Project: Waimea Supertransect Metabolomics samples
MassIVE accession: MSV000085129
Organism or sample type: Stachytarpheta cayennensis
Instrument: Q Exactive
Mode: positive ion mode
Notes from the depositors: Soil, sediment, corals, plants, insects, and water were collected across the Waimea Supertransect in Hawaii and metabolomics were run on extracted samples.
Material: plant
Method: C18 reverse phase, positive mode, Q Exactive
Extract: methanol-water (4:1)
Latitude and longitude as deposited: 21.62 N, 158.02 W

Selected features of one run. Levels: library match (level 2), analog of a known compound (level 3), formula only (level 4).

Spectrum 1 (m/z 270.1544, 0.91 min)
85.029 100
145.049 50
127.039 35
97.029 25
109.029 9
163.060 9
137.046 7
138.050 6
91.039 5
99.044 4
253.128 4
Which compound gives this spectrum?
Assigned ions: 145.049 C6H9O4+, 127.039 C6H7O3+, 97.029 C5H5O2+, 85.029 C4H5O2+. C10H24NO7+; most likely C10H20O7 as [M+NH4]+. No structure assigned. Class: Organooxygen compounds.

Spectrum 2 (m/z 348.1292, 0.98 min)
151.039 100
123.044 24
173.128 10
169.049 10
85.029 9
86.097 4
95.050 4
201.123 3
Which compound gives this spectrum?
Assigned ions: 169.049 C8H9O4+, 151.039 C8H7O3+, 123.044 C7H7O2+, 85.029 C4H5O2+. C14H22NO9+; most likely C14H18O9 as [M+NH4]+. No structure assigned. Class: Organooxygen compounds.
Structure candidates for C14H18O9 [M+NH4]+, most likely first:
- O=C(O)Cc1ccc(O)cc1OC1OC(CO)C(O)C(O)C1O (0.21)
- Phenylacetic acid + 2O, O-Hex, O=C(O)Cc1cc(O)ccc1OC1OC(CO)C(O)C(O)C1O (0.04)
- something else (0.75)

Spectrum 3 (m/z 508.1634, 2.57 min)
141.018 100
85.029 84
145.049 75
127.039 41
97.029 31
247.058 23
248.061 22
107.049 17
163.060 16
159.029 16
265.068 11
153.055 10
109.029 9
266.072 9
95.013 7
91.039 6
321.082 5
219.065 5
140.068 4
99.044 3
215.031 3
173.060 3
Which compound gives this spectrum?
Composition C20H30NO14+; not identified further. Class: Organooxygen compounds.

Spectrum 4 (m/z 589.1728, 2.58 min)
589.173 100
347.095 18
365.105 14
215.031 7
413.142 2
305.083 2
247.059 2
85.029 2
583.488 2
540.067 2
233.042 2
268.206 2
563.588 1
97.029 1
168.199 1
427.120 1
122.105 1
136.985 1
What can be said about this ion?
C23H34NaO16+; most likely C23H34O16 as [M+Na]+. No structure assigned.

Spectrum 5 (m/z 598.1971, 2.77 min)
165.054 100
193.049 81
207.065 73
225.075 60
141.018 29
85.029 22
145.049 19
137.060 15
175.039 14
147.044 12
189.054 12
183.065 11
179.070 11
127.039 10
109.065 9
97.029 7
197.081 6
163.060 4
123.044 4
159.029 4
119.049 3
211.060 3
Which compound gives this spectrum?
Composition C23H36NO17+; not identified further.

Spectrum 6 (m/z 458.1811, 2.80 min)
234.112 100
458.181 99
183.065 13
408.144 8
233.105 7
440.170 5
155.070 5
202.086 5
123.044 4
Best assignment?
Ion formula probably C24H28NO8+.

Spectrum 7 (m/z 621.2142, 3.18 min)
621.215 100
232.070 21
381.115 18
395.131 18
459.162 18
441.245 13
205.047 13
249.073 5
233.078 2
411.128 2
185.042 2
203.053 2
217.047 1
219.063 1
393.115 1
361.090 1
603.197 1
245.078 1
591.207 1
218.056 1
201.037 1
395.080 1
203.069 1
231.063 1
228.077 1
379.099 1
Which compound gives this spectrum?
C28H38NaO14+; most likely C28H38O14 as [M+Na]+. No structure assigned. Class: Lignan glycosides.
Structure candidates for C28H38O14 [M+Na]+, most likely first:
- COc1cc(C=CCO)cc(OC)c1OC(CO)C(O)c1cc(OC)c(OC2OC(CO)C(O)C(O)C2O)c(OC)c1 (0.44)
- COc1cc(C(O)C(COC2OC(CO)C(O)C(O)C2O)Oc2c(OC)cc(CC=CO)cc2OC)cc(OC)c1O (0.04)
- COc1cc(OC(CO)C(O)c2cc(OC)c(OC3OC(CO)C(O)C(O)C3O)c(OC)c2)c(OC)cc1C=CCO (0.04)
- something else (0.48)

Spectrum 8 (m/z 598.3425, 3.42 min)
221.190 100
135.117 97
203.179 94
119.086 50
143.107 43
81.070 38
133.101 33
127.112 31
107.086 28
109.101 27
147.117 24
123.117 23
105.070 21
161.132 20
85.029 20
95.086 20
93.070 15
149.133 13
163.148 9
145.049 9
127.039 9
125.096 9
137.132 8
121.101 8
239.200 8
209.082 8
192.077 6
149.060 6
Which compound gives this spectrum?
Fragments: 221.190 C15H25O+, 135.117 C10H15+. C27H52NO13+; most likely C27H48O13 as [M+NH4]+. No structure assigned.

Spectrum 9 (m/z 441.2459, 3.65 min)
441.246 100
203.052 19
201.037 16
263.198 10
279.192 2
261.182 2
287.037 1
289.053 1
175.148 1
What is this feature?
C21H38NaO8+; most likely C21H38O8 as [M+Na]+. No structure assigned.

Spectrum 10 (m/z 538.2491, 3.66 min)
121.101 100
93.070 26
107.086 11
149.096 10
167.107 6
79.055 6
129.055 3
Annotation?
C23H40NO13+; most likely C23H36O13 as [M+NH4]+. No structure assigned.

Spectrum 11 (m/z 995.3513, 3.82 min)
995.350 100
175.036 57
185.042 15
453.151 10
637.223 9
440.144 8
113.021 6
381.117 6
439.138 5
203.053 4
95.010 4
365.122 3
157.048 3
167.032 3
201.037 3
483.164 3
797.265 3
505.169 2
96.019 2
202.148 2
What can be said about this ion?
Assigned ions: 453.151 C32H21O3+, 185.042 C6H10NaO5+, 175.036 C8H8NaO3+, 113.021 C3H6NaO3+. C48H60NaO21+; most likely C48H60O21 as [M+Na]+. No structure assigned. Class: Lignan glycosides.
Structure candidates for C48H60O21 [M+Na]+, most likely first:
- COc1cc(C(O)C(CO)Oc2c(OC)cc(C3OCC4C(c5cc(OC)c(OC(COC6OC(CO)C(O)C(O)C6O)C(O)c6ccc(O)c(OC)c6)c(OC)c5)OCC34)cc2OC)ccc1O (in silico) (0.09)
- COc1cc(C(O)C(CO)Oc2c(OC)cc(C3OCC4C(c5cc(OC)c(OC(CO)C(OC6OC(CO)C(O)C(O)C6O)c6ccc(O)c(OC)c6)c(OC)c5)OCC34)cc2OC)ccc1O (in silico) (0.03)
- something else (0.88)

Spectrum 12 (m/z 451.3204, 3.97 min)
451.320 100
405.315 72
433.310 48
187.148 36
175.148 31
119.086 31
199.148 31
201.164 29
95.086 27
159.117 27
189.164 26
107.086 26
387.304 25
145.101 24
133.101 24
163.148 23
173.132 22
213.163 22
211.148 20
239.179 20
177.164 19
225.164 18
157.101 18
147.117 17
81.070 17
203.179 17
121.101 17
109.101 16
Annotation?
[M+H]+ of Dysolenticin B (C30H42O3); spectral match. O=C1CCC2(C)C3CCC4(C)C(C5=CC(C=C(C)C)OC5=O)CCC4(C)C3=CCC2C1(C)C. Class: Lipids and lipid-like molecules / Prenol lipids.

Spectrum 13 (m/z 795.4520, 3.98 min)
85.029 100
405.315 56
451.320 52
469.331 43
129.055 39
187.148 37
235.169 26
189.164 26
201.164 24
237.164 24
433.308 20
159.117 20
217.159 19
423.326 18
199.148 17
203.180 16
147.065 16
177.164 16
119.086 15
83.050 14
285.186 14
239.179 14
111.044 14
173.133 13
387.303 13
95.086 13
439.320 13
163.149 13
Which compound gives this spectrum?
C42H67O14+; most likely C42H66O14 as [M+H]+. No structure assigned.

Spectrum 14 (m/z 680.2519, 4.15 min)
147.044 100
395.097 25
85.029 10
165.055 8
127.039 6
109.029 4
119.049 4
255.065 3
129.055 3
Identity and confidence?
C32H42NO15+; most likely C32H38O15 as [M+NH4]+. No structure assigned. Class: Cinnamic acids and derivatives.

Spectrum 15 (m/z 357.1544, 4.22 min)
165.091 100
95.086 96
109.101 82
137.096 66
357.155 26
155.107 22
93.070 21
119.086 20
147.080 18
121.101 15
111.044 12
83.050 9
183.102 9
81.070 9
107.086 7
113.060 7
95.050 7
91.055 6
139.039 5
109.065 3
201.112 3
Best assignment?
Ion formula probably C17H25O8+. This ion alone may not settle the call.

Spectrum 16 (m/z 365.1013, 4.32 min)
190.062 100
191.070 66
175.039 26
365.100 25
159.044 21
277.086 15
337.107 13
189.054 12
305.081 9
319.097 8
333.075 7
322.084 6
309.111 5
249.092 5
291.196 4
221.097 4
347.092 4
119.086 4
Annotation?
Composition C21H17O6+; not identified further. This ion alone may not settle the call.

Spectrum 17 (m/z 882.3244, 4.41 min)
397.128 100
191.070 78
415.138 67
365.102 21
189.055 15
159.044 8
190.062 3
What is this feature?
No annotation.

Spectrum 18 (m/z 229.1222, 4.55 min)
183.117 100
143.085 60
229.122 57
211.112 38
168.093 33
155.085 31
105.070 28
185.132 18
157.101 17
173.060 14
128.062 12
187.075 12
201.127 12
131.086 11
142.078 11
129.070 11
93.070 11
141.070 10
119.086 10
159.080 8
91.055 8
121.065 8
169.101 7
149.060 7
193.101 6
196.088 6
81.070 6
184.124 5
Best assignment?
Fragments: 211.112 C15H15O+, 183.117 C14H15+, 155.085 C12H11+, 143.085 C11H11+. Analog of Dehydrocostus lactone (C=C1C(=O)OC2C1CCC(=C)C1CCC(=C)C12); mass difference -2.0157, -H2. (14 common, 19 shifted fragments) Ion C15H17O2+, neutral C15H16O2. Suggests two fewer hydrogens (one more ring or double bond). The formula is firmer than the structure.

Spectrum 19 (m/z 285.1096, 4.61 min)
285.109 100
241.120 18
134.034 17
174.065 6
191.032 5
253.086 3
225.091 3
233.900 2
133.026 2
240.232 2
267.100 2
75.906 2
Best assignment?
Main product ions: 267.100 C15H16NaO3+, 241.120 C14H18NaO2+, 225.091 C15H13O2+, 191.032 C8H8NaO4+, 133.026 C6H6NaO2+. C15H18NaO4+; most likely C15H18O4 as [M+Na]+. No structure assigned.

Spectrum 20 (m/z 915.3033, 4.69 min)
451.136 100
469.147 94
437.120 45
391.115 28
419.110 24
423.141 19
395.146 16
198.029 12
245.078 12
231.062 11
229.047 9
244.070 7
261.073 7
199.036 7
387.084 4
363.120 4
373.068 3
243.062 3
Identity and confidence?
Composition C46H52NaO18+; not identified further.

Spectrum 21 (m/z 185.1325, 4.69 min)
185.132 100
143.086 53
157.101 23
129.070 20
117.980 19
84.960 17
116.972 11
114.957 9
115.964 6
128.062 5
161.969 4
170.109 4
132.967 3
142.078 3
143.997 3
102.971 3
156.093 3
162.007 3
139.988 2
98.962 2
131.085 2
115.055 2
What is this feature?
Composition C14H17+; not identified further. May be an in-source fragment.

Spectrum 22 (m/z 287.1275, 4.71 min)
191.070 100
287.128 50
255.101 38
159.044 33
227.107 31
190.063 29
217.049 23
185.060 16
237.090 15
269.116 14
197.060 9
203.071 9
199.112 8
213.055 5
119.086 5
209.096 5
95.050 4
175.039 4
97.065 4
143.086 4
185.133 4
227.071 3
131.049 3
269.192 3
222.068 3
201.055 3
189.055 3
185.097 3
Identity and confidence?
Fragment formulas: 255.101 C16H15O3+, 191.070 C11H11O3+. Composition C17H19O4+; not identified further.
